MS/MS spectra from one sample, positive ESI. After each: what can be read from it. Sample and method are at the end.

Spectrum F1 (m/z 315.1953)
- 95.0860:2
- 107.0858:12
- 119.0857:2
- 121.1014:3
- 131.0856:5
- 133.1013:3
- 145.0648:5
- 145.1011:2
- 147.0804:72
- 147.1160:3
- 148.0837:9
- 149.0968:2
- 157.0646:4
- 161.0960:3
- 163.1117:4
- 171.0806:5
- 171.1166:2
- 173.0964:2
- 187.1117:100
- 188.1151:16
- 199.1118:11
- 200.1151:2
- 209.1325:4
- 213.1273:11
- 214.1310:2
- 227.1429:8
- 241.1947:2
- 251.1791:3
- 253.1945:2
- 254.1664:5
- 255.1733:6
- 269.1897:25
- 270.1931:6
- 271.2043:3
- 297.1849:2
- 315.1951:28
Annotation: [M+H]+ of C20H26O3. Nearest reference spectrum 1,4a-dimethyl-9-oxo-7-propan-2-yl-3,4,10,10a-tetrahydro-2H-phenanthrene-1-carboxylic acid, CC(C)c1ccc2c(c1)C(=O)CC1C(C)(C(=O)O)CCCC21C; the fit is partial, so an isomer is as likely. Compound class: Prenol lipids. RT = 256 s

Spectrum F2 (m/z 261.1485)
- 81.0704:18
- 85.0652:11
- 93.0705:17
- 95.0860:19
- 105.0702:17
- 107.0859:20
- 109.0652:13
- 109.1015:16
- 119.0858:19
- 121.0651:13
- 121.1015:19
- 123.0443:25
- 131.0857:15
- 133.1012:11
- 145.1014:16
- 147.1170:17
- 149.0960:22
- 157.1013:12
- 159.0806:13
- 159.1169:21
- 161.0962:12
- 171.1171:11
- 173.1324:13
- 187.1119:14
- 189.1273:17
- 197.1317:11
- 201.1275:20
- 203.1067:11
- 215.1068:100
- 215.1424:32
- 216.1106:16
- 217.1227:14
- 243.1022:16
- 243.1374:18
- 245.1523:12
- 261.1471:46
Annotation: Composition C16H21O3+; not identified further. (p = 1.00). RT = 257 s

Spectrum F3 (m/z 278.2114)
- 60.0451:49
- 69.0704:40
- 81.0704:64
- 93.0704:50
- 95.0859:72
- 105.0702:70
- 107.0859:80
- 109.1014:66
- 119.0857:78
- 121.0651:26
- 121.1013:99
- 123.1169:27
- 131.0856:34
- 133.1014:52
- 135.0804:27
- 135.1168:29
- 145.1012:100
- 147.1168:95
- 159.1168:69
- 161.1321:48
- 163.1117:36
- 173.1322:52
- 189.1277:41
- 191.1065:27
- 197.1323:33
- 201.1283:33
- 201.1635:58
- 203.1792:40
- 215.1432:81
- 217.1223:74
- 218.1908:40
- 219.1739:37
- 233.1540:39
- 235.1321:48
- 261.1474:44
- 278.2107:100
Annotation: Composition C17H28NO2+; not identified further. (p = 0.98). RT = 257 s

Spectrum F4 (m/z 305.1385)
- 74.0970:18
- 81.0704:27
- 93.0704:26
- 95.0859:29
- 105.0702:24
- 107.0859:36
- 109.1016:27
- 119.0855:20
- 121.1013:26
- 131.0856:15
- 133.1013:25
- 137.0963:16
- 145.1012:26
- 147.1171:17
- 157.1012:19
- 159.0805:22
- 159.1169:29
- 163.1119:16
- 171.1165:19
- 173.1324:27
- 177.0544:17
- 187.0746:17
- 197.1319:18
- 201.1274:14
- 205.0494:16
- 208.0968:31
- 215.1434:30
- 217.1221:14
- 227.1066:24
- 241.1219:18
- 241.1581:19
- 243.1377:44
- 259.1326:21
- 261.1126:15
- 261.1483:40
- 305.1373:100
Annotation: Composition C17H21O5+; not identified further. (p = 0.93). RT = 257 s

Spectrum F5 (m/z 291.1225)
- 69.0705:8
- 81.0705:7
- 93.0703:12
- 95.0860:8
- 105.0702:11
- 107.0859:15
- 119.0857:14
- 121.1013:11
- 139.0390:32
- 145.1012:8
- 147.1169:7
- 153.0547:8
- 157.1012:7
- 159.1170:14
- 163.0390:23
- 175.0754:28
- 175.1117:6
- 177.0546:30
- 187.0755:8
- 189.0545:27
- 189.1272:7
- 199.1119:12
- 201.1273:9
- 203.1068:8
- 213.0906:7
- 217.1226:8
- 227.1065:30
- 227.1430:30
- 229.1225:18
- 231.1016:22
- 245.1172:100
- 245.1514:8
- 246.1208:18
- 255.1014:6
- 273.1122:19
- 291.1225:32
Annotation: Composition C16H19O5+; not identified further. (p = 1.00). RT = 257 s

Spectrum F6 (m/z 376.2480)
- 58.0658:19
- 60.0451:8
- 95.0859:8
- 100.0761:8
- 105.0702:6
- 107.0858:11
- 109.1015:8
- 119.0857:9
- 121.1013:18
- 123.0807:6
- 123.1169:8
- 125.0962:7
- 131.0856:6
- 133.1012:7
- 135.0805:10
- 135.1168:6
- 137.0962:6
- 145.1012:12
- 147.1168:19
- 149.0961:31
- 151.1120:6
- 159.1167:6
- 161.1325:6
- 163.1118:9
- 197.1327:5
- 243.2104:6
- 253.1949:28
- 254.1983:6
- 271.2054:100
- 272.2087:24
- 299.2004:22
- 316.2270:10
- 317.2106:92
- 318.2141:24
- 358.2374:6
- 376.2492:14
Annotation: Composition C22H34NO4+; not identified further. Class: Prenol lipids. (p = 0.99). RT = 258 s

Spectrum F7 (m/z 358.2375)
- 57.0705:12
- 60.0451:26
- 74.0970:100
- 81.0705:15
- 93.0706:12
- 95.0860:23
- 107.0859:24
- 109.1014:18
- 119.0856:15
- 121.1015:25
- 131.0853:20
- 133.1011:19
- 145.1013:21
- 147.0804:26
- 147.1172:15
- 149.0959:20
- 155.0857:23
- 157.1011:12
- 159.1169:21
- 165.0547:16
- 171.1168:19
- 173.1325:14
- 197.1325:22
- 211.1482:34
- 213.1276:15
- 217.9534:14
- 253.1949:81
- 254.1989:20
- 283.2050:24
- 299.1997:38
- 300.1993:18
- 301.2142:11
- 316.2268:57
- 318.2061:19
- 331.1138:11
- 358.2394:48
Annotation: Composition C22H32NO3+; not identified further. Class: Prenol lipids. (p = 0.99). RT = 258 s

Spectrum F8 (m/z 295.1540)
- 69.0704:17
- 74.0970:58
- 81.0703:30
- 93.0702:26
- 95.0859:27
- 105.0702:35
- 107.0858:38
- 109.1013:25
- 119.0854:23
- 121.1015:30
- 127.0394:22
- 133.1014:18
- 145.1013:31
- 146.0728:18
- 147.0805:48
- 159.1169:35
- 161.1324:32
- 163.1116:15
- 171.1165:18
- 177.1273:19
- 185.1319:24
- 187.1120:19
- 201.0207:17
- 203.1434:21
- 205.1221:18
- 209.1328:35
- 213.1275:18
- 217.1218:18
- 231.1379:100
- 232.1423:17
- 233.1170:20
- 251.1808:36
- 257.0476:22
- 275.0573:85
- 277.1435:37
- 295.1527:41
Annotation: Likely formula C16H22O5 ([M+H]+, ion C16H23O5+). (p = 0.90). RT = 259 s

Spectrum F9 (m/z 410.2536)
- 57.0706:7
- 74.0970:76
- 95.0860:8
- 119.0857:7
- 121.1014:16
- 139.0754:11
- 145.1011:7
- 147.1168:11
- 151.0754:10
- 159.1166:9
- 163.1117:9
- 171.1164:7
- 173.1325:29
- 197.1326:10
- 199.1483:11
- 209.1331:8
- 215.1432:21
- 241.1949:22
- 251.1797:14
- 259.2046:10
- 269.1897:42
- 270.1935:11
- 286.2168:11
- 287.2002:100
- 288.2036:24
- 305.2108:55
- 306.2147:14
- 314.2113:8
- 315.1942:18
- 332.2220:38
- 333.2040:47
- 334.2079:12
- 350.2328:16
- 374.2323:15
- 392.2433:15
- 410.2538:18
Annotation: Composition C22H36NO6+; not identified further. (p = 0.95). RT = 260 s

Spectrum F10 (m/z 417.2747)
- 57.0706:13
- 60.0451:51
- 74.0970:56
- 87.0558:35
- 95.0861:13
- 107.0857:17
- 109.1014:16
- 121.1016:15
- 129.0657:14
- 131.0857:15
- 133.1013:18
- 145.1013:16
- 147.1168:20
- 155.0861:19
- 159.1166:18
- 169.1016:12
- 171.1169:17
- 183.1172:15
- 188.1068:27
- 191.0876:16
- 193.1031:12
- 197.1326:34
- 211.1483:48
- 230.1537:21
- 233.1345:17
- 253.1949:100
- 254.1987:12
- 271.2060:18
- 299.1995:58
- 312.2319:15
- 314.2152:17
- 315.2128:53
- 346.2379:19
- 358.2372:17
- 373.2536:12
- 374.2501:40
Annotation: Composition C24H37N2O4+; not identified further. Another ion of the same compound would help confirm this. (p = 0.94). RT = 261 s

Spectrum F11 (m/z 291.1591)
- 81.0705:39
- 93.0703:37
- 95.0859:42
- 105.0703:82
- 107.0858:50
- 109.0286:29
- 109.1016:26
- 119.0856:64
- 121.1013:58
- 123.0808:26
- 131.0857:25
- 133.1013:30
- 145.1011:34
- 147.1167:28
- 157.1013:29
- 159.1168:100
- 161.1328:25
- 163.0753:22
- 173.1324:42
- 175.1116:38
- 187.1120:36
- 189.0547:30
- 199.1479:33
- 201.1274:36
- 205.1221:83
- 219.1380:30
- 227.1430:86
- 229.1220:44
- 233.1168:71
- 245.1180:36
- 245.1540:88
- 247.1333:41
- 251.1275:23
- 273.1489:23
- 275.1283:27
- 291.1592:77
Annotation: Likely formula C17H22O4 ([M+H]+, ion C17H23O4+). (p = 0.73). RT = 261 s

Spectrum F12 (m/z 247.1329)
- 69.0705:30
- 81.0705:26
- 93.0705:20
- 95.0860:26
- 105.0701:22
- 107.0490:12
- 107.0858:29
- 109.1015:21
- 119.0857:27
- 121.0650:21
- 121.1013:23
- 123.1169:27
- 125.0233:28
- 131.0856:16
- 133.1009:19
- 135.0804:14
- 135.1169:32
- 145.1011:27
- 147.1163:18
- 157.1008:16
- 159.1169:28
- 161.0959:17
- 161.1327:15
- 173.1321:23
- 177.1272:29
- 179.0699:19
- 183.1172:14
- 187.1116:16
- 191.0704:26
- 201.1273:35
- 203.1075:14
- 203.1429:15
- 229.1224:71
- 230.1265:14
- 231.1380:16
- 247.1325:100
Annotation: Composition C15H19O3+; not identified further. (p = 1.00). RT = 262 s

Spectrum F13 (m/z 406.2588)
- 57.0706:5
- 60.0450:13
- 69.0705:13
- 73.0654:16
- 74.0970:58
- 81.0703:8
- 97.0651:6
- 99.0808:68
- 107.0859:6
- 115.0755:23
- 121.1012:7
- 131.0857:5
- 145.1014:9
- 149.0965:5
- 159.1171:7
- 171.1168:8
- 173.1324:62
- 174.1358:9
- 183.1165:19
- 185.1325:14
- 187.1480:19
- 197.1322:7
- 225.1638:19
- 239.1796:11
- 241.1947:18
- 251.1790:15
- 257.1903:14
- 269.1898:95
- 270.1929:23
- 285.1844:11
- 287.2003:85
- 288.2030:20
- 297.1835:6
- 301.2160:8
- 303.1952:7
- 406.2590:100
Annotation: Composition C23H36NO5+; not identified further. (p = 0.97). RT = 262 s

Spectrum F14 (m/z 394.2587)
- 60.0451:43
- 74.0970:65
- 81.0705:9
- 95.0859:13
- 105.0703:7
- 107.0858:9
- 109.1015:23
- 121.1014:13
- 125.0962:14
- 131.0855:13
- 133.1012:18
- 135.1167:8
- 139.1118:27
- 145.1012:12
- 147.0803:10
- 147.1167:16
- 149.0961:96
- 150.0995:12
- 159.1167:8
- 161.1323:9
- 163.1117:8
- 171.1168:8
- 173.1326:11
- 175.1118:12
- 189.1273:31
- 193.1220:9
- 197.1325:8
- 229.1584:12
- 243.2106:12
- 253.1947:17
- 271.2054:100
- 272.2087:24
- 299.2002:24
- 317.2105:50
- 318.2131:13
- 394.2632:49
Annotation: Composition C22H36NO5+; not identified further. Class: Prenol lipids. (p = 1.00). RT = 263 s

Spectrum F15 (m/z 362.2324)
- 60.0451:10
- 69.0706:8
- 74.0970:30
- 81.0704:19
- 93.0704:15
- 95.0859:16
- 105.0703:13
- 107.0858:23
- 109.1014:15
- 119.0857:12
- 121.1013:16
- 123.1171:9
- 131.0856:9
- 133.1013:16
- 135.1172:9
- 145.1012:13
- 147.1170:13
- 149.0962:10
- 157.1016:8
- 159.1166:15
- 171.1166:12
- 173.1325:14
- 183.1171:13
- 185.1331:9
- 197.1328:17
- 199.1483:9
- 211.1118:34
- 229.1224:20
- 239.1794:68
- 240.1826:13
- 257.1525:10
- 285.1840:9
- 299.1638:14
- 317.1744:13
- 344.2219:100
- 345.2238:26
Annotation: Composition C21H32NO4+; not identified further. (p = 1.00). RT = 263 s

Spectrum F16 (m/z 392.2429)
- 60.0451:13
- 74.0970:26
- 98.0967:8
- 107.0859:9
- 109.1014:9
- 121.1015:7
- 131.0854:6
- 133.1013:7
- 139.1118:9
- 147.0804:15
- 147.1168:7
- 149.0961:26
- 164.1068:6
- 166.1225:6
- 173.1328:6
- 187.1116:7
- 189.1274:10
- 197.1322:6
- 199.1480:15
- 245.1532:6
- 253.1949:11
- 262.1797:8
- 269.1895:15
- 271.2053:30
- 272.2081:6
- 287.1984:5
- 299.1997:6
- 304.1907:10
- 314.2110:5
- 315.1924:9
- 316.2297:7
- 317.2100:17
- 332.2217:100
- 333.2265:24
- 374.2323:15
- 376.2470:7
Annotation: Composition C22H34NO5+; not identified further. (p = 0.99). RT = 265 s

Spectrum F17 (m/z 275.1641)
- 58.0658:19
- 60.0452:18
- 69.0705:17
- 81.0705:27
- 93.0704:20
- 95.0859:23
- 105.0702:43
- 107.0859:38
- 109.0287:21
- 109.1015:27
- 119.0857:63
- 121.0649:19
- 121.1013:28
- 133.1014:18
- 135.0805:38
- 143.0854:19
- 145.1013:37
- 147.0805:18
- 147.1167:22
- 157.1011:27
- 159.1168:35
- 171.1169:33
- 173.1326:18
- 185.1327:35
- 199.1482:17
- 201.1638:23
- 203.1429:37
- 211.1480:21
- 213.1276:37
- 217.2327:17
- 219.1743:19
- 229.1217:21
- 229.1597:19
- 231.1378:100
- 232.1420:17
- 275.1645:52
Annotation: Composition C17H23O3+; not identified further. (p = 0.99). RT = 267 s

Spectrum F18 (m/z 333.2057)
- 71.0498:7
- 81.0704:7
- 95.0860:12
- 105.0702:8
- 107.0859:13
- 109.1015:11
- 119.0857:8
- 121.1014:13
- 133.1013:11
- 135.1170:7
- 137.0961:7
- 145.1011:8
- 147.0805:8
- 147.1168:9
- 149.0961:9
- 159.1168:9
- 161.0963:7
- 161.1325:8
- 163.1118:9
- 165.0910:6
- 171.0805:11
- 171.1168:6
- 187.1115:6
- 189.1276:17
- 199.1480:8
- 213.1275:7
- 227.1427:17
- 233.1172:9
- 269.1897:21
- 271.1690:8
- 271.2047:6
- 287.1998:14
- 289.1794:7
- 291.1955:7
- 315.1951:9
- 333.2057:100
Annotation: Composition C20H29O4+; not identified further. (p = 1.00). RT = 267 s

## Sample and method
Source given for the study: environmental samples
Acquired on: Q Exactive HF
Preparation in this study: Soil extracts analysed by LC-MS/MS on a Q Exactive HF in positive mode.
Setting: forest
Material: forest soil
Method: positive mode LC-MS/MS, Q Exactive HF
Project: Tuebingen Forest Soil Meta-Metabolome
Keywords: Soil, Meta-Metabolome
